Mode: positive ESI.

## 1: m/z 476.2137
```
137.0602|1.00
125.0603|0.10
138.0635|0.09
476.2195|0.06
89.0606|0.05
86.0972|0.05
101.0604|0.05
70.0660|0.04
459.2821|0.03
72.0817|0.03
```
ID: Likely formula C21H30O11 ([M+NH4]+, ion C21H34NO11+). Confidence 0.98. Observed at 7.6 min.
Peak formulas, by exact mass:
- 89.0606 = C4H9O2+
- 101.0604 = C5H9O2+
- 125.0603 = C7H9O2+
- 137.0602 = C8H9O2+
- 476.2195 = precursor

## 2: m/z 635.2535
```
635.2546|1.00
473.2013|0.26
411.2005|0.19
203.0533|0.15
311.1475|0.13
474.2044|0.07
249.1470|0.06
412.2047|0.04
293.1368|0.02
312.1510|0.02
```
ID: Likely formula C26H44O16 ([M+Na]+, ion C26H44NaO16+). Confidence 0.94. Observed at 8.5 min.
Possible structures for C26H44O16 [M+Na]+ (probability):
- CC(CC=CCC(C)C(CC(=O)O)OC1OC(CO)C(O)C(O)C1O)C(CC(=O)O)OC1OC(CO)C(O)C(O)C1O (19%)
- something else (81%)
Peak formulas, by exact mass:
- 203.0533 = C6H12NaO6+
- 249.1470 = C13H22NaO3+
- 293.1368 = C14H22NaO5+
- 311.1475 = C14H24NaO6+
- 411.2005 = C19H32NaO8+
- 473.2013 = C20H34NaO11+
- 635.2546 = precursor

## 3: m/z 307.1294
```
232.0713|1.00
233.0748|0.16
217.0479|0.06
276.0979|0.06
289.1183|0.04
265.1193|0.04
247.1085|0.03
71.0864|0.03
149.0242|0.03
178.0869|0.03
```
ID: Unassigned. Observed at 8.4 min.

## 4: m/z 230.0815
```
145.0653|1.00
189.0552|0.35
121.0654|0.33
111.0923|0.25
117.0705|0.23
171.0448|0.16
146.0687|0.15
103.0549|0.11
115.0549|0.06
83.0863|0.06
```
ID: The ion is C13H12NO3+. Another ion of the same compound would help confirm this. Confidence 0.96. Observed at 7.9 min.
Peak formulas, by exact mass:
- 103.0549 = C8H7+
- 115.0549 = C9H7+
- 117.0705 = C9H9+
- 121.0654 = C8H9O+
- 145.0653 = C10H9O+ loss of C3H3NO2
- 171.0448 = C11H7O2+ loss of C2H5NO
- 189.0552 = C11H9O3+ loss of C2H3N

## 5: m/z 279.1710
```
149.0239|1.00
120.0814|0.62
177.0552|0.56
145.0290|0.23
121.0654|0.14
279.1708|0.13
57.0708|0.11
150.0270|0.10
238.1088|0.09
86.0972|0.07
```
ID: Likely formula C15H22N2O3 ([M+H]+, ion C15H23N2O3+). Confidence 0.84. Observed at 8.0 min.
Possible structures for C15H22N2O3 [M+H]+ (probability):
- H-Leu-Phe-OH, CC(C)CC(N)C(=O)NC(Cc1ccccc1)C(=O)O (15%)
- something else (85%)
Peak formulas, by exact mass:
- 57.0708 = C4H9+
- 86.0972 = C5H12N+
- 120.0814 = C8H10N+
- 121.0654 = C8H9O+
- 145.0290 = C9H5O2+
- 149.0239 = C8H5O3+
- 177.0552 = C10H9O3+
- 279.1708 = precursor

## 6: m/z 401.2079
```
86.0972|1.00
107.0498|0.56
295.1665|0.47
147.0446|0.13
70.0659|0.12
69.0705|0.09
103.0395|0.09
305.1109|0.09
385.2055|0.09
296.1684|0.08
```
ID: Likely formula C22H28N2O5 ([M+H]+, ion C22H29N2O5+). Likely class: Carboxylic acids and derivatives. Confidence 0.92. Observed at 7.6 min.
Peak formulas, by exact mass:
- 69.0705 = C5H9+
- 70.0659 = C4H8N+
- 86.0972 = C5H12N+
- 103.0395 = C4H7O3+
- 107.0498 = C7H7O+
- 147.0446 = C9H7O2+
- 295.1665 = C15H23N2O4+

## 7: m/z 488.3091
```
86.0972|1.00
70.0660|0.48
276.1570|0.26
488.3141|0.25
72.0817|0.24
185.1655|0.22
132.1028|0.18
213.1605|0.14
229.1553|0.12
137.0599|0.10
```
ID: Likely formula C22H41N5O7 ([M+H]+, ion C22H42N5O7+). Likely class: Polypeptides. Confidence 0.95. Observed at 8.4 min.
Peak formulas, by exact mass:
- 70.0660 = C4H8N+
- 72.0817 = C4H10N+
- 86.0972 = C5H12N+
- 132.1028 = C6H14NO2+
- 137.0599 = C8H9O2+
- 185.1655 = C10H21N2O+
- 213.1605 = C11H21N2O2+
- 229.1553 = C11H21N2O3+
- 276.1570 = C11H22N3O5+
- 488.3141 = precursor

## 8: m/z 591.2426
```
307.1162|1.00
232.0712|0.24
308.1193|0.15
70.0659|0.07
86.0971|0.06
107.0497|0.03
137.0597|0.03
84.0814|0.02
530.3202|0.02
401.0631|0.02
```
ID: The ion is C28H40NaO12+. Another ion of the same compound would help confirm this. Confidence 0.96. Observed at 8.4 min.
Peak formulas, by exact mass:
- 232.0712 = C11H13NaO4+•
- 307.1162 = C14H20NaO6+

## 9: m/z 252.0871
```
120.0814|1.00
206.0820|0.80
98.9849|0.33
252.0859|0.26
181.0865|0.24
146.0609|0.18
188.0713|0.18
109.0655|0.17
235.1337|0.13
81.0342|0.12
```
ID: Likely formula C12H13NO5 ([M+H]+, ion C12H14NO5+). Confidence 0.96. Observed at 8.4 min.
Possible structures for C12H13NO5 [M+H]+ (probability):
- n-carboxyacetyl-d-phenylalanine, O=C(O)CC(=O)NC(Cc1ccccc1)C(=O)O (29%)
- something else (71%)
Peak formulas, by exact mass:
- 81.0342 = C5H5O+
- 109.0655 = C7H9O+
- 120.0814 = C8H10N+
- 146.0609 = C9H8NO+
- 181.0865 = C10H13O3+ loss of C2HNO2
- 188.0713 = C11H10NO2+ loss of CH2O2 + H2O
- 206.0820 = C11H12NO3+ loss of CH2O2
- 252.0859 = precursor

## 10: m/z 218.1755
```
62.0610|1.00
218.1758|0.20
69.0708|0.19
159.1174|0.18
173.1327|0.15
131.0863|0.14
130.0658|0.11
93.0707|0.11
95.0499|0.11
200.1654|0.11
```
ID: Likely formula C11H23NO3 ([M+H]+, ion C11H24NO3+). Confidence 0.95. Observed at 8.2 min.
Peak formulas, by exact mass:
- 62.0610 = C2H8NO+
- 69.0708 = C5H9+
- 93.0707 = C7H9+
- 95.0499 = C6H7O+
- 200.1654 = C11H22NO2+ loss of H2O
- 218.1758 = precursor

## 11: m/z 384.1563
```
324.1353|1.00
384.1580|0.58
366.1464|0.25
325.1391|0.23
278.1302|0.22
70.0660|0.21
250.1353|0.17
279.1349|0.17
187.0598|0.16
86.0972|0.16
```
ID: Ion formula probably C20H22N3O5+. Confidence 0.79. Observed at 8.6 min.
Peak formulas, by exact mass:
- 70.0660 = C4H8N+
- 86.0972 = C5H12N+
- 187.0598 = C6H9N3O4+•
- 250.1353 = C16H16N3+
- 278.1302 = C17H16N3O+
- 279.1349 = C14H19N2O4+
- 324.1353 = C18H18N3O3+ loss of C2H4O2
- 366.1464 = C20H20N3O4+ loss of H2O
- 384.1580 = precursor

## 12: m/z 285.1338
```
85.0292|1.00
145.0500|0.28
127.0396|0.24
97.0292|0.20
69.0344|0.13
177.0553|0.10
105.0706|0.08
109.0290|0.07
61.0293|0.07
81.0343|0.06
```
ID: [M+H]+ of C14H20O6. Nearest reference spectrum Phenylethyl 2-Glucoside, O(CCc1ccccc1)C1OC(CO)C(O)C(O)C1O; the fit is partial, so an isomer is as likely. (Organic oxygen compounds > Organooxygen compounds). Observed at 8.2 min.
Peak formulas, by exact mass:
- 81.0343 = C5H5O+
- 85.0292 = C4H5O2+
- 97.0292 = C5H5O2+
- 105.0706 = C8H9+
- 109.0290 = C6H5O2+
- 127.0396 = C6H7O3+
- 145.0500 = C6H9O4+

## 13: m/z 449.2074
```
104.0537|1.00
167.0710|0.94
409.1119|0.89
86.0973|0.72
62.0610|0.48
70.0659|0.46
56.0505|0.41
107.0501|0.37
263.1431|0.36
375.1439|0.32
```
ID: Likely formula C18H32N4O7S ([M+H]+, ion C18H33N4O7S+). Confidence 0.96. Observed at 7.9 min.
Peak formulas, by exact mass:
- 56.0505 = C3H6N+
- 62.0610 = C2H8NO+
- 70.0659 = C4H8N+
- 86.0973 = C5H12N+
- 104.0537 = C4H10NS+
- 107.0501 = C7H7O+
- 167.0710 = C9H11O3+
- 263.1431 = C11H23N2O3S+

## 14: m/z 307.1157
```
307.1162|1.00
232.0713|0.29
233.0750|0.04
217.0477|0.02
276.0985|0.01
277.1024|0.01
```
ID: Likely formula C14H20O6 ([M+Na]+, ion C14H20NaO6+). Likely class: Cinnamyl alcohols. Confidence 0.97. Observed at 8.4 min.
Possible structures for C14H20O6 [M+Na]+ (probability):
- COc1cc(C=CCO)cc(OC)c1OC(CO)CO (48%)
- something else (52%)
Peak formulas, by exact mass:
- 217.0477 = C10H10NaO4+ loss of C4H10O2
- 232.0713 = C11H13NaO4+•
- 307.1162 = precursor

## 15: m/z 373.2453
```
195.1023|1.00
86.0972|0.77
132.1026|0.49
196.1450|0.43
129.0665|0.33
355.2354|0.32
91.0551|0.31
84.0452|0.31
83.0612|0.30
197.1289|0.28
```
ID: Ion formula probably C17H33N4O5+. Confidence 0.60. Observed at 8.1 min.
Possible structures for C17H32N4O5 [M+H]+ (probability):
- Gln-Ile-Leu, CCC(C)C(NC(=O)C(N)CCC(N)=O)C(=O)NC(CC(C)C)C(=O)O (10%)
- Leu-Gln-Ile, CCC(C)C(NC(=O)C(CCC(N)=O)NC(=O)C(N)CC(C)C)C(=O)O (8%)
- Gln-Ile-Ile, CCC(C)C(NC(=O)C(NC(=O)C(N)CCC(N)=O)C(C)CC)C(=O)O (7%)
- Leu-Gln-Leu, CC(C)CC(N)C(=O)NC(CCC(N)=O)C(=O)NC(CC(C)C)C(=O)O (5%)
- Ile-Gln-Ile, CCC(C)C(N)C(=O)NC(CCC(N)=O)C(=O)NC(C(=O)O)C(C)CC (5%)
- something else (65%)
Peak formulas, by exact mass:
- 83.0612 = C4H7N2+
- 84.0452 = C4H6NO+
- 86.0972 = C5H12N+
- 91.0551 = C7H7+
- 129.0665 = C5H9N2O2+
- 132.1026 = C6H14NO2+
- 195.1023 = C11H15O3+
- 196.1450 = C10H18N3O+
- 197.1289 = C10H17N2O2+
- 355.2354 = C17H31N4O4+ loss of H2O

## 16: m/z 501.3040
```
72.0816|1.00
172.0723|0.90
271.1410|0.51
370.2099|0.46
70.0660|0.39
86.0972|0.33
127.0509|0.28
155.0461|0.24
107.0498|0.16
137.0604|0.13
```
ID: Likely formula C22H40N6O7 ([M+H]+, ion C22H41N6O7+). Likely class: Carboxylic acids and derivatives. Confidence 0.99. Observed at 8.4 min.
Possible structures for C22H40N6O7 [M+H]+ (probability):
- CC(C)CC(NC(=O)C(NC(=O)C(NC(=O)C(CC(N)=O)NC(=O)CN)C(C)C)C(C)C)C(=O)O (in silico) (8%)
- CCC(C)C(NC(=O)C(NC(=O)C(NC(=O)C(CC(N)=O)NC(=O)CN)C(C)C)C(C)C)C(=O)O (in silico) (4%)
- something else (88%)
Peak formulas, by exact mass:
- 70.0660 = C4H8N+
- 72.0816 = C4H10N+
- 86.0972 = C5H12N+
- 107.0498 = C7H7O+
- 127.0509 = C5H7N2O2+
- 137.0604 = C8H9O2+
- 155.0461 = C6H7N2O3+
- 172.0723 = C6H10N3O3+
- 271.1410 = C11H19N4O4+
- 370.2099 = C16H28N5O5+

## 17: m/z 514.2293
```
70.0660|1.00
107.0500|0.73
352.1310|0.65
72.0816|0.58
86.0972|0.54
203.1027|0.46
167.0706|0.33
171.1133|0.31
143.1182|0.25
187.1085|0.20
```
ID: The ion is C24H36NO11+. Confidence 0.99. Observed at 8.0 min.
Peak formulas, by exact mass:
- 107.0500 = C7H7O+
- 167.0706 = C9H11O3+

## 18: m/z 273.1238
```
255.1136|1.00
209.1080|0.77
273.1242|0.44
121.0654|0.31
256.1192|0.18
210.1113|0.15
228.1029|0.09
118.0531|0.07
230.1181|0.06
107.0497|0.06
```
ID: The ion is C15H17N2O3+. Likely class: Carboxylic acids and derivatives. Confidence 1.00. Observed at 7.8 min.
Peak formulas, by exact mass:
- 107.0497 = C7H7O+
- 121.0654 = C8H9O+
- 209.1080 = C14H13N2+ loss of CH2O2 + H2O
- 228.1029 = C14H14NO2+ loss of CH3NO
- 230.1181 = C14H16NO2+ loss of HNCO
- 255.1136 = C15H15N2O2+ loss of H2O
- 273.1242 = precursor

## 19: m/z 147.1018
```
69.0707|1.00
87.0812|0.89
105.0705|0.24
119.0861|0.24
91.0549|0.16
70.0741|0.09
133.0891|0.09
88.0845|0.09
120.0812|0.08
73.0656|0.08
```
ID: Likely formula C7H14O3 ([M+H]+, ion C7H15O3+). Confidence 0.99. Observed at 8.6 min.
Peak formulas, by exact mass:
- 69.0707 = C5H9+ loss of C2H6O3
- 73.0656 = C4H9O+ loss of C3H6O2
- 87.0812 = C5H11O+ loss of C2H4O2

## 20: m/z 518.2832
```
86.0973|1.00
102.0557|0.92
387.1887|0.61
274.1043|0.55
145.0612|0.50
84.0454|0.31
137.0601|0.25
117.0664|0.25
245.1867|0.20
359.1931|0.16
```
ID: Likely formula C22H39N5O9 ([M+H]+, ion C22H40N5O9+). Confidence 0.98. Observed at 8.5 min.
Peak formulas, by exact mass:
- 84.0454 = C4H6NO+
- 86.0973 = C5H12N+
- 102.0557 = C4H8NO2+
- 117.0664 = C4H9N2O2+
- 137.0601 = C8H9O2+
- 145.0612 = C5H9N2O3+
- 245.1867 = C12H25N2O3+
- 274.1043 = C10H16N3O6+
- 387.1887 = C16H27N4O7+

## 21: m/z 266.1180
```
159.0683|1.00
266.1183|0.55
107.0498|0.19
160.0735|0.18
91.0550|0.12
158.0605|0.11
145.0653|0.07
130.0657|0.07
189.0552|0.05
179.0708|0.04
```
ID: Likely formula C17H15NO2 ([M+H]+, ion C17H16NO2+). Confidence 0.91. Observed at 7.8 min.
Peak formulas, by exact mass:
- 91.0550 = C7H7+
- 107.0498 = C7H7O+
- 130.0657 = C9H8N+
- 145.0653 = C10H9O+
- 158.0605 = C10H8NO+
- 159.0683 = C10H9NO+•
- 266.1183 = precursor

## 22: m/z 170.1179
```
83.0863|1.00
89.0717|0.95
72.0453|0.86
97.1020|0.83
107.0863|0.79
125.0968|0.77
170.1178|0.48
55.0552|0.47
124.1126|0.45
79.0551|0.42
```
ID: The ion is C9H16NO2+. Confidence 1.00. Observed at 8.1 min.
Peak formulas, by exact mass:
- 55.0552 = C4H7+
- 72.0453 = C3H6NO+ loss of C6H10O
- 79.0551 = C6H7+ loss of C3H9NO2
- 83.0863 = C6H11+ loss of C3H5NO2
- 97.1020 = C7H13+ loss of C2H3NO2
- 107.0863 = C8H11+ loss of CH5NO2
- 124.1126 = C8H14N+ loss of CH2O2
- 125.0968 = C8H13O+ loss of CH3NO
- 170.1178 = precursor

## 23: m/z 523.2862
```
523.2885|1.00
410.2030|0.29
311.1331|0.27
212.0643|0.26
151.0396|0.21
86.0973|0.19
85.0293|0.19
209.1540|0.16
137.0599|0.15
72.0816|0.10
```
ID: Likely formula C22H40N6O7 ([M+Na]+, ion C22H40N6NaO7+). Likely class: Carboxylic acids and derivatives. Another ion of the same compound would help confirm this. Confidence 0.93. Observed at 8.4 min.
Peak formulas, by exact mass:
- 72.0816 = C4H10N+
- 85.0293 = C4H5O2+
- 86.0973 = C5H12N+
- 137.0599 = C8H9O2+
- 151.0396 = C8H7O3+
- 209.1540 = C13H21O2+
- 311.1331 = C8H19N6O7+
- 410.2030 = C16H29N5NaO6+
- 523.2885 = precursor

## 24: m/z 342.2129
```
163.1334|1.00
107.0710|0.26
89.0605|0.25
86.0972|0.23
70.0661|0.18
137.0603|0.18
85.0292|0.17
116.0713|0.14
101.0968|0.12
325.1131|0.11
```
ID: The ion is C14H32NO8+. Likely class: Organooxygen compounds. Confidence 1.00. Observed at 8.5 min.
Peak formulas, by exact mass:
- 85.0292 = C4H5O2+
- 89.0605 = C4H9O2+
- 101.0968 = C6H13O+
- 107.0710 = C4H11O3+
- 137.0603 = C8H9O2+
- 163.1334 = C8H19O3+

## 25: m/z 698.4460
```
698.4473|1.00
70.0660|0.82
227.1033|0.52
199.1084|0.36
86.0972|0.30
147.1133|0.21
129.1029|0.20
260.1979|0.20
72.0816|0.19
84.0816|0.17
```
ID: Likely formula C33H59N7O9 ([M+H]+, ion C33H60N7O9+). Confidence 0.99. Observed at 8.3 min.
Peak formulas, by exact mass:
- 70.0660 = C4H8N+
- 72.0816 = C4H10N+
- 84.0816 = C5H10N+
- 86.0972 = C5H12N+
- 129.1029 = C6H13N2O+
- 147.1133 = C6H15N2O2+
- 199.1084 = C9H15N2O3+
- 227.1033 = C10H15N2O4+
- 260.1979 = C12H26N3O3+
- 698.4473 = precursor

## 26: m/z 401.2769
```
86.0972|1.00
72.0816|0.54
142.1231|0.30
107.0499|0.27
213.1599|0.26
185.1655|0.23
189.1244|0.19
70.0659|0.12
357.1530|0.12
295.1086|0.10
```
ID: Likely formula C19H36N4O5 ([M+H]+, ion C19H37N4O5+). Likely class: Polypeptides. Confidence 0.93. Observed at 8.2 min.
Peak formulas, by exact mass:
- 70.0659 = C4H8N+
- 72.0816 = C4H10N+
- 86.0972 = C5H12N+
- 107.0499 = C7H7O+
- 142.1231 = C8H16NO+
- 185.1655 = C10H21N2O+
- 189.1244 = C8H17N2O3+

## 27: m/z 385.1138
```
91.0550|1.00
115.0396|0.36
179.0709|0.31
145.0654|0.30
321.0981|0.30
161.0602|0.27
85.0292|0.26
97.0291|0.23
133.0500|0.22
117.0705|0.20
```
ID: Ion formula probably C17H21O10+. Confidence 0.82. Observed at 7.8 min.
Peak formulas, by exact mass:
- 85.0292 = C4H5O2+
- 91.0550 = C7H7+
- 97.0291 = C5H5O2+
- 115.0396 = C5H7O3+
- 117.0705 = C9H9+
- 133.0500 = C5H9O4+
- 145.0654 = C10H9O+
- 161.0602 = C10H9O2+
- 179.0709 = C10H11O3+
- 321.0981 = C16H17O7+ loss of CH2O2 + H2O

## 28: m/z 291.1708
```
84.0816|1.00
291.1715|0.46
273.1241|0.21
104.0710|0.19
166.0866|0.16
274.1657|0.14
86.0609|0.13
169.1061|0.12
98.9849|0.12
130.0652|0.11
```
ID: The ion is C16H23N2O3+. Confidence 0.94. Observed at 8.2 min.
Peak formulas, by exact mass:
- 84.0816 = C5H10N+
- 86.0609 = C4H8NO+
- 104.0710 = C4H10NO2+
- 130.0652 = C9H8N+
- 166.0866 = C9H12NO2+
- 291.1715 = precursor

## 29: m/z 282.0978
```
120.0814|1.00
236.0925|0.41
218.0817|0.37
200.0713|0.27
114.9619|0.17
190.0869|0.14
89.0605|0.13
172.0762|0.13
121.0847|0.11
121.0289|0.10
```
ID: Likely formula C13H15NO6 ([M+H]+, ion C13H16NO6+). Likely class: Carboxylic acids and derivatives. Confidence 0.95. Observed at 8.5 min.
Possible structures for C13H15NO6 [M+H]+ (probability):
- O=C(O)CC(O)C(=O)NC(Cc1ccccc1)C(=O)O (in silico) (15%)
- O=C(CC(O)C(=O)O)NC(Cc1ccccc1)C(=O)O (in silico) (7%)
- something else (78%)
Peak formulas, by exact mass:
- 89.0605 = C4H9O2+
- 120.0814 = C8H10N+
- 121.0289 = C7H5O2+
- 172.0762 = C11H10NO+
- 190.0869 = C11H12NO2+ loss of C2H4O4
- 200.0713 = C12H10NO2+ loss of CH6O4
- 218.0817 = C12H12NO3+ loss of CH2O2 + H2O
- 236.0925 = C12H14NO4+ loss of CH2O2

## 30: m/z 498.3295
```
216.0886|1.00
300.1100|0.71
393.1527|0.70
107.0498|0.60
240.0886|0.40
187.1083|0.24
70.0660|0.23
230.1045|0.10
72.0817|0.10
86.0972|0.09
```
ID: Likely formula C12H20N2O3 ([2M+NH4]+, ion C24H44N5O6+). Likely class: Diazines. Another ion of the same compound would help confirm this. Confidence 0.91. Observed at 8.4 min.
Peak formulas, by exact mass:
- 70.0660 = C4H8N+
- 72.0817 = C4H10N+
- 86.0972 = C5H12N+
- 107.0498 = C7H7O+
- 187.1083 = C8H15N2O3+

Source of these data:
Organism: Cyrtopodium glutiniferum
Mass spectrometer: Q Exactive Plus
Preparation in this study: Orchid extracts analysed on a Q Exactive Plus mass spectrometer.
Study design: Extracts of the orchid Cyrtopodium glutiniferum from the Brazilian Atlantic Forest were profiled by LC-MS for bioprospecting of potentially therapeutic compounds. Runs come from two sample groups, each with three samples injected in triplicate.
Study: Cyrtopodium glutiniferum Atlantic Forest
